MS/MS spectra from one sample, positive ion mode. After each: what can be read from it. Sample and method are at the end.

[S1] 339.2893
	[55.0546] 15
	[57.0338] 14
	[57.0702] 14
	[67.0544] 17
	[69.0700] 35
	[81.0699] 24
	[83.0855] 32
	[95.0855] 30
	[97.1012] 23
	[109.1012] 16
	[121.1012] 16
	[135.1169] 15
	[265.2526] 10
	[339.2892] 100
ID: Ion formula C21H39O3+; adduct and structure open. Likely class: Glycerolipids. (p = 1.00). It comes off at 6.4 min.
Annotated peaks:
  m/z 55.0546 C4H7+
  m/z 57.0338 C3H5O+
  m/z 57.0702 C4H9+
  m/z 67.0544 C5H7+
  m/z 69.0700 C5H9+
  m/z 81.0699 C6H9+
  m/z 83.0855 C6H11+
  m/z 95.0855 C7H11+
  m/z 97.1012 C7H13+
  m/z 109.1012 C8H13+
  m/z 135.1169 C10H15+
  m/z 265.2526 C18H33O+ loss of C3H6O2
  m/z 339.2892 C21H39O3+ precursor

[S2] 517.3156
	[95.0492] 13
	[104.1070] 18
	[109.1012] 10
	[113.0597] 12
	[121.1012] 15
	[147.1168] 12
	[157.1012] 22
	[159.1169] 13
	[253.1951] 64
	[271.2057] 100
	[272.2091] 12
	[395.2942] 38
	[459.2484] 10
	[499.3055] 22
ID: Ion C30H45O7+, likely [M+H]+ of C30H44O7; structure open. (p = 0.98). It comes off at 6.4 min.
Annotated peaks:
  m/z 95.0492 C6H7O+
  m/z 109.1012 C8H13+
  m/z 113.0597 C6H9O2+
  m/z 147.1168 C11H15+
  m/z 157.1012 C12H13+
  m/z 159.1169 C12H15+
  m/z 253.1951 C19H25+
  m/z 271.2057 C19H27O+
  m/z 395.2942 C27H39O2+ loss of C3H6O5
  m/z 499.3055 C30H43O6+ loss of H2O

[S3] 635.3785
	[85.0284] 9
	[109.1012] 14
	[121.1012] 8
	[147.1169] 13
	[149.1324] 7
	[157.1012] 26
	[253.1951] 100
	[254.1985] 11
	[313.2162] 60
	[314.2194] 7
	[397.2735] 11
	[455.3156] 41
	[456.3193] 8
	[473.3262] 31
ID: Ion C35H55O10+, likely [M+H]+ of C35H54O10; structure open. Likely class: Steroids and steroid derivatives. (p = 0.98). It comes off at 6.4 min.
Annotated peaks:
  m/z 85.0284 C4H5O2+
  m/z 109.1012 C8H13+
  m/z 147.1169 C11H15+
  m/z 149.1324 C11H17+
  m/z 157.1012 C12H13+
  m/z 253.1951 C19H25+
  m/z 313.2162 C21H29O2+
  m/z 397.2735 C26H37O3+
  m/z 455.3156 C29H43O4+ loss of C6H12O6
  m/z 473.3262 C29H45O5+ loss of C6H10O5
Candidates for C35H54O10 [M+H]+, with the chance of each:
  CC(=O)OC1CCC2(C)C(=CCC3C2CCC2(C)C3CC3OC4(CCC(C)(COC5OC(CO)C(O)C(O)C5O)O4)C(C)C32)C1 (in silico) (12%)
  other (88%)

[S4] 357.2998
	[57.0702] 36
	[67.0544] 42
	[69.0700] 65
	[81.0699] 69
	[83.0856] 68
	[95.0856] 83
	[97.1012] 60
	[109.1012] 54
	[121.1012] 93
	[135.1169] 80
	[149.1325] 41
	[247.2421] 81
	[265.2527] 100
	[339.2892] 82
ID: MG 18:1, C21H40O4, [M+H]+ (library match). Double-bond position and branching are not determined. Class: monoacylglycerol. It comes off at 6.4 min.
Annotated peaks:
  m/z 57.0702 C4H9+
  m/z 67.0544 C5H7+
  m/z 69.0700 C5H9+
  m/z 81.0699 C6H9+
  m/z 83.0856 C6H11+
  m/z 95.0856 C7H11+
  m/z 97.1012 C7H13+
  m/z 109.1012 C8H13+
  m/z 135.1169 C10H15+
  m/z 149.1325 C11H17+
  m/z 247.2421 C18H31+ loss of C3H10O4
  m/z 265.2527 C18H33O+ loss of C3H8O3
  m/z 339.2892 C21H39O3+ loss of H2O

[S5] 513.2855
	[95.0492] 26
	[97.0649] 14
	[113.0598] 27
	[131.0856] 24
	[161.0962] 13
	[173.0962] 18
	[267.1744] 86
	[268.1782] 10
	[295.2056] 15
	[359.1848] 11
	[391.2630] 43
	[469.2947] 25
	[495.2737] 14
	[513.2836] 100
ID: The ion is best explained as C30H41O7+. It comes off at 6.3 min.
Annotated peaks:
  m/z 95.0492 C6H7O+
  m/z 97.0649 C6H9O+
  m/z 113.0598 C6H9O2+
  m/z 131.0856 C10H11+
  m/z 161.0962 C11H13O+
  m/z 173.0962 C12H13O+
  m/z 267.1744 C19H23O+
  m/z 295.2056 C21H27O+
  m/z 359.1848 C21H27O5+ loss of C9H14O2
  m/z 391.2630 C27H35O2+ loss of C3H6O5
  m/z 469.2947 C29H41O5+ loss of CO2
  m/z 495.2737 C30H39O6+ loss of H2O
  m/z 513.2836 C30H41O7+ precursor

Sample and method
Species: Alternaria
Acquired on: Q Exactive
Time: 3 weeks
Method: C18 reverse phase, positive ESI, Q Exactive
Extract: ethyl acetate
Material: fungal culture extract
Data set: Chemical and Genetic Fungal Diversity
Keywords: LCMS, ALTERNARIA
MassIVE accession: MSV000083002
